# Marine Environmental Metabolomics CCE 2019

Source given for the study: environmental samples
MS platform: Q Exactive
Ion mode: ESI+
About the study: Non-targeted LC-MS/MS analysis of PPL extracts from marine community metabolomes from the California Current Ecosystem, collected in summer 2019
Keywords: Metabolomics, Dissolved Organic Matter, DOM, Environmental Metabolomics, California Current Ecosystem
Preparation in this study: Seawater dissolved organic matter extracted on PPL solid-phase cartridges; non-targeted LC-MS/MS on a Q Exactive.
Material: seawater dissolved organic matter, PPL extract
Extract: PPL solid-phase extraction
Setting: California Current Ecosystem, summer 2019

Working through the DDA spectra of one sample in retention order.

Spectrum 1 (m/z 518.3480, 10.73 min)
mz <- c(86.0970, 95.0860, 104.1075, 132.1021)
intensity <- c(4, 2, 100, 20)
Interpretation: Best ion formula, uncertain: C30H48NO6+. Confidence 0.75.
Annotated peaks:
m/z 104.1075 C5H14NO+
m/z 132.1021 C6H14NO2+

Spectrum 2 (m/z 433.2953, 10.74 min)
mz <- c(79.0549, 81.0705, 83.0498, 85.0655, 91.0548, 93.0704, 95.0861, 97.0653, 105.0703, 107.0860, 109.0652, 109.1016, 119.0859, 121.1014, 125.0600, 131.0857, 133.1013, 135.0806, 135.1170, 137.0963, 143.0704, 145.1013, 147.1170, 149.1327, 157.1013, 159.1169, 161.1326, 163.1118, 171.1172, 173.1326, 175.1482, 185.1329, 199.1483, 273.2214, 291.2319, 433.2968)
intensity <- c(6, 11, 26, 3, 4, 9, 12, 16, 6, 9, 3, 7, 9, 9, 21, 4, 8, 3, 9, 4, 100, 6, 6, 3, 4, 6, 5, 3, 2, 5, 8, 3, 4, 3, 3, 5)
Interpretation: Ion formula C26H41O5+; adduct and structure open. Confidence 1.00.
Annotated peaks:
m/z 79.0549 C6H7+
m/z 81.0705 C6H9+
m/z 83.0498 C5H7O+
m/z 93.0704 C7H9+
m/z 95.0861 C7H11+
m/z 97.0653 C6H9O+
m/z 105.0703 C8H9+
m/z 107.0860 C8H11+
m/z 109.1016 C8H13+
m/z 119.0859 C9H11+
m/z 121.1014 C9H13+
m/z 125.0600 C7H9O2+
m/z 131.0857 C10H11+
m/z 135.1170 C10H15+
m/z 143.0704 C7H11O3+
m/z 147.1170 C11H15+
m/z 157.1013 C12H13+
m/z 159.1169 C12H15+
m/z 161.1326 C12H17+
m/z 173.1326 C13H17+
m/z 175.1482 C13H19+
m/z 199.1483 C15H19+
m/z 433.2968 C26H41O5+ (precursor)

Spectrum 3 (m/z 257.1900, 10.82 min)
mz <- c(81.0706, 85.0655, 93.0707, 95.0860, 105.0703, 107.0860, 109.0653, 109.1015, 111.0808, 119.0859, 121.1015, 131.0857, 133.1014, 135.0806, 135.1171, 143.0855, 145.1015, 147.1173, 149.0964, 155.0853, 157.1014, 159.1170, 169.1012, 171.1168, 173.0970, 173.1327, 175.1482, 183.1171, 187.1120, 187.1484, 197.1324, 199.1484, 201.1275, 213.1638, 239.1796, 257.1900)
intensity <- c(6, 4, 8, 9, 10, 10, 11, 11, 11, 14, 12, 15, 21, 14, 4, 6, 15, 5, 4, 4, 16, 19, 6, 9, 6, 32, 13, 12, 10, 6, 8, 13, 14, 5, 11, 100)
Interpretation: Ion formula C18H25O+; adduct and structure open. Class: Prenol lipids. Confidence 1.00.
Annotated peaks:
m/z 81.0706 C6H9+
m/z 85.0655 C5H9O+
m/z 93.0707 C7H9+
m/z 95.0860 C7H11+
m/z 105.0703 C8H9+
m/z 107.0860 C8H11+
m/z 109.0653 C7H9O+
m/z 109.1015 C8H13+
m/z 111.0808 C7H11O+
m/z 119.0859 C9H11+
m/z 121.1015 C9H13+
m/z 131.0857 C10H11+
m/z 135.0806 C9H11O+
m/z 135.1171 C10H15+
m/z 143.0855 C11H11+
m/z 147.1173 C11H15+
m/z 149.0964 C10H13O+
m/z 155.0853 C12H11+
m/z 157.1014 C12H13+
m/z 159.1170 C12H15+ (loss of C6H10O)
m/z 169.1012 C13H13+ (loss of C5H12O)
m/z 171.1168 C13H15+ (loss of C5H10O)
m/z 173.0970 C12H13O+ (loss of C6H12)
m/z 173.1327 C13H17+ (loss of C5H8O)
m/z 175.1482 C13H19+ (loss of C5H6O)
m/z 183.1171 C14H15+ (loss of C4H10O)
m/z 187.1120 C13H15O+ (loss of C5H10)
m/z 187.1484 C14H19+ (loss of C4H6O)
m/z 197.1324 C15H17+ (loss of C3H8O)
m/z 199.1484 C15H19+ (loss of C3H6O)
m/z 201.1275 C14H17O+ (loss of C4H8)
m/z 213.1638 C16H21+ (loss of C2H4O)
m/z 239.1796 C18H23+ (loss of H2O)
m/z 257.1900 C18H25O+ (precursor)

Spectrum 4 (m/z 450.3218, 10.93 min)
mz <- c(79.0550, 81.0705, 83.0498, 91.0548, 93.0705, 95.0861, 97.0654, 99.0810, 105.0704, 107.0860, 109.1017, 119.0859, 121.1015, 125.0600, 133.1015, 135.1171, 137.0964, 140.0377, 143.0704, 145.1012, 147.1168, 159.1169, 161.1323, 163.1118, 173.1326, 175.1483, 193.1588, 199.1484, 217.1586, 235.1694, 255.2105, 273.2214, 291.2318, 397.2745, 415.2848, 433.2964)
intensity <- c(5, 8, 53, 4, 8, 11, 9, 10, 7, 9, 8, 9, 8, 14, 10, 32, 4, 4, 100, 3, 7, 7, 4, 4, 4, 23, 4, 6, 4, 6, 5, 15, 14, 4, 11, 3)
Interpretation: Ion formula C26H44NO5+; adduct and structure open. Confidence 1.00.
Annotated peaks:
m/z 79.0550 C6H7+
m/z 81.0705 C6H9+
m/z 83.0498 C5H7O+
m/z 91.0548 C7H7+
m/z 93.0705 C7H9+
m/z 95.0861 C7H11+
m/z 97.0654 C6H9O+
m/z 99.0810 C6H11O+
m/z 105.0704 C8H9+
m/z 107.0860 C8H11+
m/z 109.1017 C8H13+
m/z 119.0859 C9H11+
m/z 121.1015 C9H13+
m/z 125.0600 C7H9O2+
m/z 135.1171 C10H15+
m/z 143.0704 C7H11O3+
m/z 147.1168 C11H15+
m/z 159.1169 C12H15+
m/z 173.1326 C13H17+
m/z 175.1483 C13H19+
m/z 193.1588 C13H21O+
m/z 199.1484 C15H19+
m/z 217.1586 C15H21O+
m/z 235.1694 C15H23O2+
m/z 397.2745 C26H37O3+ (loss of 2 H2O + NH3)
m/z 415.2848 C26H39O4+ (loss of H2O + NH3)

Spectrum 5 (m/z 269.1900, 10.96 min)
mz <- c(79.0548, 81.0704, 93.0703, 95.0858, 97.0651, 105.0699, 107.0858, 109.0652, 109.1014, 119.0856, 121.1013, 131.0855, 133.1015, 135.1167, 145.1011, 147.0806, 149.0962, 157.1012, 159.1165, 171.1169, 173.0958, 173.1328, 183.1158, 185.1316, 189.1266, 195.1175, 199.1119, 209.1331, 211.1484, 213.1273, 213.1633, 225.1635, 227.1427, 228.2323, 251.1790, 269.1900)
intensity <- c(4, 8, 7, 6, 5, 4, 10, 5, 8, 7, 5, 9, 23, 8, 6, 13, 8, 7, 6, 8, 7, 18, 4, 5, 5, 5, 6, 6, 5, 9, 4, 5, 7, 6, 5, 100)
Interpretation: Ion formula C19H25O+; adduct and structure open. Confidence 1.00.
Annotated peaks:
m/z 79.0548 C6H7+
m/z 81.0704 C6H9+
m/z 93.0703 C7H9+
m/z 95.0858 C7H11+
m/z 97.0651 C6H9O+
m/z 105.0699 C8H9+
m/z 107.0858 C8H11+
m/z 109.0652 C7H9O+
m/z 109.1014 C8H13+
m/z 119.0856 C9H11+
m/z 121.1013 C9H13+
m/z 131.0855 C10H11+
m/z 135.1167 C10H15+
m/z 147.0806 C10H11O+
m/z 149.0962 C10H13O+
m/z 157.1012 C12H13+
m/z 171.1169 C13H15+ (loss of C6H10O)
m/z 173.1328 C13H17+ (loss of C6H8O)
m/z 195.1175 C15H15+ (loss of C4H10O)
m/z 199.1119 C14H15O+ (loss of C5H10)
m/z 209.1331 C16H17+ (loss of C3H8O)
m/z 211.1484 C16H19+ (loss of C3H6O)
m/z 269.1900 C19H25O+ (precursor)

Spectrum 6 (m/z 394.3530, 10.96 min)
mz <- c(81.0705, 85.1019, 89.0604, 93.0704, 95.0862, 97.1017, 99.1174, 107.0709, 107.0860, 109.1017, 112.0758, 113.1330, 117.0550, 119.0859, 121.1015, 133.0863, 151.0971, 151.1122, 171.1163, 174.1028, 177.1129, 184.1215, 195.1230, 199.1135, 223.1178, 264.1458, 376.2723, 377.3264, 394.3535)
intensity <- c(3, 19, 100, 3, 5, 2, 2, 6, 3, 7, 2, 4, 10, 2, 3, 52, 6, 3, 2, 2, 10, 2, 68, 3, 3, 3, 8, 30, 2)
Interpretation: C21H48NO5+; most likely C21H44O5 as [M+NH4]+. No structure assigned. Class: Organooxygen compounds. Confidence 0.93.
Structure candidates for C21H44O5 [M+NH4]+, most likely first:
2-[2-[2-(2-tridecoxyethoxy)ethoxy]ethoxy]ethanol, CCCCCCCCCCCCCOCCOCCOCCOCCO (0.13)
2-[2-[2-(2-tridecan-7-yloxyethoxy)ethoxy]ethoxy]ethanol, CCCCCCC(CCCCCC)OCCOCCOCCOCCO (0.06)
CCCCCCCCCCCC(C)OCCOCCOCCOCCO (in silico) (0.04)
something else (0.77)
Annotated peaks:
m/z 85.1019 C6H13+
m/z 95.0862 C7H11+
m/z 107.0709 C4H11O3+
m/z 109.1017 C8H13+
m/z 117.0550 C5H9O3+
m/z 151.0971 C6H15O4+
m/z 195.1230 C8H19O5+
m/z 394.3535 C21H48NO5+ (precursor)

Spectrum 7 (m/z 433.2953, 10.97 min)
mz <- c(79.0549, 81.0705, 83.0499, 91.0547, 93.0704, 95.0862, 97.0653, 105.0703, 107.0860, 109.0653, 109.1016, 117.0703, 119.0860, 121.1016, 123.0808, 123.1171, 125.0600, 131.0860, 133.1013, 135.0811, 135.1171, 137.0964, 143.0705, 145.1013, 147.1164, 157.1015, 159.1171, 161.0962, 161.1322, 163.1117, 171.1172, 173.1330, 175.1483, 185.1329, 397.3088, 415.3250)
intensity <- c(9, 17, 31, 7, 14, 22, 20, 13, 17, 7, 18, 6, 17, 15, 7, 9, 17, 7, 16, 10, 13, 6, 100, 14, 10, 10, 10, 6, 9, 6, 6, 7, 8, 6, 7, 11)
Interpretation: Ion formula C26H41O5+; adduct and structure open. Confidence 1.00.
Annotated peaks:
m/z 79.0549 C6H7+
m/z 81.0705 C6H9+
m/z 83.0499 C5H7O+
m/z 91.0547 C7H7+
m/z 93.0704 C7H9+
m/z 95.0862 C7H11+
m/z 97.0653 C6H9O+
m/z 105.0703 C8H9+
m/z 107.0860 C8H11+
m/z 109.0653 C7H9O+
m/z 109.1016 C8H13+
m/z 117.0703 C9H9+
m/z 119.0860 C9H11+
m/z 121.1016 C9H13+
m/z 123.0808 C8H11O+
m/z 123.1171 C9H15+
m/z 125.0600 C7H9O2+
m/z 131.0860 C10H11+
m/z 135.0811 C9H11O+
m/z 135.1171 C10H15+
m/z 137.0964 C9H13O+
m/z 143.0705 C7H11O3+
m/z 157.1015 C12H13+
m/z 159.1171 C12H15+
m/z 161.0962 C11H13O+
m/z 163.1117 C11H15O+
m/z 171.1172 C13H15+
m/z 173.1330 C13H17+
m/z 175.1483 C13H19+
m/z 185.1329 C14H17+

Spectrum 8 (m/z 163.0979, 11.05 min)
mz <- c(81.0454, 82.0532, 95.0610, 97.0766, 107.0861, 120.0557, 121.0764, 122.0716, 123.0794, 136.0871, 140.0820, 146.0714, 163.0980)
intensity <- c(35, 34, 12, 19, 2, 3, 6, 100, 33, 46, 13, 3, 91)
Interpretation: Ion formula C8H11N4+; adduct and structure open. Confidence 1.00.
Annotated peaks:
m/z 81.0454 C4H5N2+ (loss of C4H6N2)
m/z 95.0610 C5H7N2+ (loss of C3H4N2)
m/z 97.0766 C5H9N2+ (loss of C3H2N2)
m/z 121.0764 C7H9N2+ (loss of CH2N2)
m/z 122.0716 C6H8N3+ (loss of C2H3N)
m/z 123.0794 C6H9N3+•
m/z 136.0871 C7H10N3+ (loss of HCN)
m/z 163.0980 C8H11N4+ (precursor)

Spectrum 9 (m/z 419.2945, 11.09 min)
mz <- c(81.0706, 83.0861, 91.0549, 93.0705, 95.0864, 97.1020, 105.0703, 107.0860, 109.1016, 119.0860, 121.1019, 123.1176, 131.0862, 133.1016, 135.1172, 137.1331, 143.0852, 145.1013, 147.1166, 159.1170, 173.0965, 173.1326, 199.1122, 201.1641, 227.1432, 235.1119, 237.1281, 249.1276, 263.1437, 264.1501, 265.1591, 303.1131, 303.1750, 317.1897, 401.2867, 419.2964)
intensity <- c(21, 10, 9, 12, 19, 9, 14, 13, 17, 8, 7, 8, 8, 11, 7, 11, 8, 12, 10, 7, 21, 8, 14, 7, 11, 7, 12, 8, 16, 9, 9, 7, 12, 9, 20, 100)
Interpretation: Best ion formula, uncertain: C29H39O2+. Confidence 0.76.
Annotated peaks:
m/z 81.0706 C6H9+
m/z 83.0861 C6H11+
m/z 91.0549 C7H7+
m/z 93.0705 C7H9+
m/z 95.0864 C7H11+
m/z 97.1020 C7H13+
m/z 105.0703 C8H9+
m/z 107.0860 C8H11+
m/z 109.1016 C8H13+
m/z 119.0860 C9H11+
m/z 121.1019 C9H13+
m/z 123.1176 C9H15+
m/z 131.0862 C10H11+
m/z 135.1172 C10H15+
m/z 137.1331 C10H17+
m/z 143.0852 C11H11+
m/z 147.1166 C11H15+
m/z 159.1170 C12H15+
m/z 173.0965 C12H13O+
m/z 173.1326 C13H17+
m/z 199.1122 C14H15O+
m/z 201.1641 C15H21+
m/z 227.1432 C16H19O+
m/z 235.1119 C17H15O+
m/z 237.1281 C17H17O+
m/z 249.1276 C18H17O+
m/z 263.1437 C19H19O+
m/z 265.1591 C19H21O+
m/z 303.1750 C22H23O+
m/z 401.2867 C29H37O+ (loss of H2O)
m/z 419.2964 C29H39O2+ (precursor)

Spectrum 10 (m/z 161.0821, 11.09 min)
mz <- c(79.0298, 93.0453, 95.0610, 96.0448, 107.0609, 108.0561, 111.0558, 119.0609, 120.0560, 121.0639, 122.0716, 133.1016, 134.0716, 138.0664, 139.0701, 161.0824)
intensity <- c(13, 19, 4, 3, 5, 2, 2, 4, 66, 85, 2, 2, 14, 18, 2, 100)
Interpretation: Ion formula C8H9N4+; adduct and structure open. Confidence 1.00.
Annotated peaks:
m/z 79.0298 C4H3N2+ (loss of C4H6N2)
m/z 93.0453 C5H5N2+ (loss of C3H4N2)
m/z 95.0610 C5H7N2+ (loss of C3H2N2)
m/z 107.0609 C6H7N2+ (loss of C2H2N2)
m/z 119.0609 C7H7N2+ (loss of CH2N2)
m/z 120.0560 C6H6N3+ (loss of C2H3N)
m/z 121.0639 C6H7N3+•
m/z 134.0716 C7H8N3+ (loss of HCN)
m/z 161.0824 C8H9N4+ (precursor)

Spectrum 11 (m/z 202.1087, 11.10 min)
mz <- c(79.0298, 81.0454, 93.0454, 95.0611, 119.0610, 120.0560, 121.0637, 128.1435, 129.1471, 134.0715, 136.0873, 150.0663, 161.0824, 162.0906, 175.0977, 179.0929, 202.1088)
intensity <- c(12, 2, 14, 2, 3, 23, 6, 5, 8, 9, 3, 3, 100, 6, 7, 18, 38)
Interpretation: Ion formula C10H12N5+; adduct and structure open. Confidence 0.99.
Annotated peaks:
m/z 79.0298 C4H3N2+
m/z 93.0454 C5H5N2+
m/z 120.0560 C6H6N3+ (loss of C4H6N2)
m/z 134.0715 C7H8N3+ (loss of C3H4N2)
m/z 161.0824 C8H9N4+ (loss of C2H3N)
m/z 175.0977 C9H11N4+ (loss of HCN)
m/z 202.1088 C10H12N5+ (precursor)

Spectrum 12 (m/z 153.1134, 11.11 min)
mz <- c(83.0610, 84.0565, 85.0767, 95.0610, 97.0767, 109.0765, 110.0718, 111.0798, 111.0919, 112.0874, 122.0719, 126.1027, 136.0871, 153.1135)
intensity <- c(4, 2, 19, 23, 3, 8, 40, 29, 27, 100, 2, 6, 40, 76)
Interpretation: Ion formula C7H13N4+; adduct and structure open. Confidence 1.00.
Annotated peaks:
m/z 85.0767 C4H9N2+ (loss of C3H4N2)
m/z 95.0610 C5H7N2+ (loss of C2H6N2)
m/z 109.0765 C6H9N2+ (loss of CH4N2)
m/z 110.0718 C5H8N3+ (loss of C2H5N)
m/z 111.0919 C6H11N2+ (loss of CH2N2)
m/z 112.0874 C5H10N3+ (loss of C2H3N)
m/z 126.1027 C6H12N3+ (loss of HCN)
m/z 136.0871 C7H10N3+ (loss of NH3)
m/z 153.1135 C7H13N4+ (precursor)

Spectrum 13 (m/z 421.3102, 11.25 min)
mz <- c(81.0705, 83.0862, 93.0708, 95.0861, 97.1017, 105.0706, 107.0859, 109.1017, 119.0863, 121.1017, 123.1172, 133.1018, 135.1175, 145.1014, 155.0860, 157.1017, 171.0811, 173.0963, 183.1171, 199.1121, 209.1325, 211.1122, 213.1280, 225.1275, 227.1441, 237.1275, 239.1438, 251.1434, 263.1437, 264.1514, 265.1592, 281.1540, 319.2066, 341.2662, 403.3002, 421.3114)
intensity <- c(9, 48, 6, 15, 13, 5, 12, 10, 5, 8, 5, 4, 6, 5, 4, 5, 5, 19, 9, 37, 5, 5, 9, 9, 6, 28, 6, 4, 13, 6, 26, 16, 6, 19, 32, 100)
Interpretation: Ion formula C29H41O2+; adduct and structure open. Confidence 0.94.
Annotated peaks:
m/z 81.0705 C6H9+
m/z 83.0862 C6H11+
m/z 93.0708 C7H9+
m/z 95.0861 C7H11+
m/z 97.1017 C7H13+
m/z 105.0706 C8H9+
m/z 107.0859 C8H11+
m/z 109.1017 C8H13+
m/z 119.0863 C9H11+
m/z 121.1017 C9H13+
m/z 123.1172 C9H15+
m/z 135.1175 C10H15+
m/z 155.0860 C12H11+
m/z 157.1017 C12H13+
m/z 171.0811 C12H11O+
m/z 173.0963 C12H13O+
m/z 183.1171 C14H15+
m/z 199.1121 C14H15O+
m/z 209.1325 C16H17+
m/z 211.1122 C15H15O+
m/z 213.1280 C15H17O+
m/z 225.1275 C16H17O+
m/z 227.1441 C16H19O+
m/z 237.1275 C17H17O+
m/z 239.1438 C17H19O+
m/z 251.1434 C18H19O+
m/z 263.1437 C19H19O+
m/z 264.1514 C19H20O+•
m/z 265.1592 C19H21O+
m/z 281.1540 C19H21O2+
m/z 319.2066 C23H27O+
m/z 403.3002 C29H39O+ (loss of H2O)
m/z 421.3114 C29H41O2+ (precursor)

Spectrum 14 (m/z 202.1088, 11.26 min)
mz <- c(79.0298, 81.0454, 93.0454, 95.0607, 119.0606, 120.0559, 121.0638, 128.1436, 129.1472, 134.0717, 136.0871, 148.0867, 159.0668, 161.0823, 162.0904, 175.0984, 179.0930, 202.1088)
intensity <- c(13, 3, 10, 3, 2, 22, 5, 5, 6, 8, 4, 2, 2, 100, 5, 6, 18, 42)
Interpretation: Ion formula C10H12N5+; adduct and structure open. Confidence 0.99.
Annotated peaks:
m/z 79.0298 C4H3N2+
m/z 93.0454 C5H5N2+
m/z 120.0559 C6H6N3+ (loss of C4H6N2)
m/z 134.0717 C7H8N3+ (loss of C3H4N2)
m/z 161.0823 C8H9N4+ (loss of C2H3N)
m/z 175.0984 C9H11N4+ (loss of HCN)
m/z 202.1088 C10H12N5+ (precursor)

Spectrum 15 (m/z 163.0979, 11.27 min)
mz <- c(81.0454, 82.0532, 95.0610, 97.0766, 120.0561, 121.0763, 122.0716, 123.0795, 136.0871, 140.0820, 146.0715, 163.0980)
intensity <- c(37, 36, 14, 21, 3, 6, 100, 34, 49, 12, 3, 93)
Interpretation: Ion formula C8H11N4+; adduct and structure open. Confidence 1.00.
Annotated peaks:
m/z 81.0454 C4H5N2+ (loss of C4H6N2)
m/z 95.0610 C5H7N2+ (loss of C3H4N2)
m/z 97.0766 C5H9N2+ (loss of C3H2N2)
m/z 121.0763 C7H9N2+ (loss of CH2N2)
m/z 122.0716 C6H8N3+ (loss of C2H3N)
m/z 123.0795 C6H9N3+•
m/z 136.0871 C7H10N3+ (loss of HCN)
m/z 163.0980 C8H11N4+ (precursor)

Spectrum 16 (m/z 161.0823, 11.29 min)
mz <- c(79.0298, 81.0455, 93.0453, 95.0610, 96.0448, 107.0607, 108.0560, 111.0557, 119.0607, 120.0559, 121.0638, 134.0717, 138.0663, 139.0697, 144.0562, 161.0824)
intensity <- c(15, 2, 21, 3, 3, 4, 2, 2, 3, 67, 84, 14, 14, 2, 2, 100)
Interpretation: Ion formula C8H9N4+; adduct and structure open. Confidence 1.00.
Annotated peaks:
m/z 79.0298 C4H3N2+ (loss of C4H6N2)
m/z 93.0453 C5H5N2+ (loss of C3H4N2)
m/z 107.0607 C6H7N2+ (loss of C2H2N2)
m/z 120.0559 C6H6N3+ (loss of C2H3N)
m/z 121.0638 C6H7N3+•
m/z 134.0717 C7H8N3+ (loss of HCN)
m/z 161.0824 C8H9N4+ (precursor)

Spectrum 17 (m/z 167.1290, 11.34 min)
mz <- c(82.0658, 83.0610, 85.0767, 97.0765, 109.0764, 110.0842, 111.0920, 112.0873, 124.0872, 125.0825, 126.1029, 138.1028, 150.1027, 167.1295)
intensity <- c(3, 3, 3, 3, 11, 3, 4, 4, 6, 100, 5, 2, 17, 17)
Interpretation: C8H15N4+; most likely C8H14N4 as [M+H]+. No structure assigned. Confidence 0.89.
Annotated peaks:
m/z 109.0764 C6H9N2+ (loss of C2H6N2)
m/z 124.0872 C6H10N3+ (loss of C2H5N)
m/z 125.0825 C5H9N4+ (loss of C3H6)
m/z 126.1029 C6H12N3+ (loss of C2H3N)
m/z 150.1027 C8H12N3+ (loss of NH3)
m/z 167.1295 C8H15N4+ (precursor)

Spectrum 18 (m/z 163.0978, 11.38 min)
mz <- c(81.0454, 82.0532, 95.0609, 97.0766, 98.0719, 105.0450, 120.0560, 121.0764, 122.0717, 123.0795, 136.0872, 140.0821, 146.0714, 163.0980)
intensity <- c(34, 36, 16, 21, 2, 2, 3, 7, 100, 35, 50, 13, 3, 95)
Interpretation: Ion formula C8H11N4+; adduct and structure open. Confidence 1.00.
Annotated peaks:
m/z 81.0454 C4H5N2+ (loss of C4H6N2)
m/z 95.0609 C5H7N2+ (loss of C3H4N2)
m/z 97.0766 C5H9N2+ (loss of C3H2N2)
m/z 121.0764 C7H9N2+ (loss of CH2N2)
m/z 122.0717 C6H8N3+ (loss of C2H3N)
m/z 123.0795 C6H9N3+•
m/z 136.0872 C7H10N3+ (loss of HCN)
m/z 163.0980 C8H11N4+ (precursor)
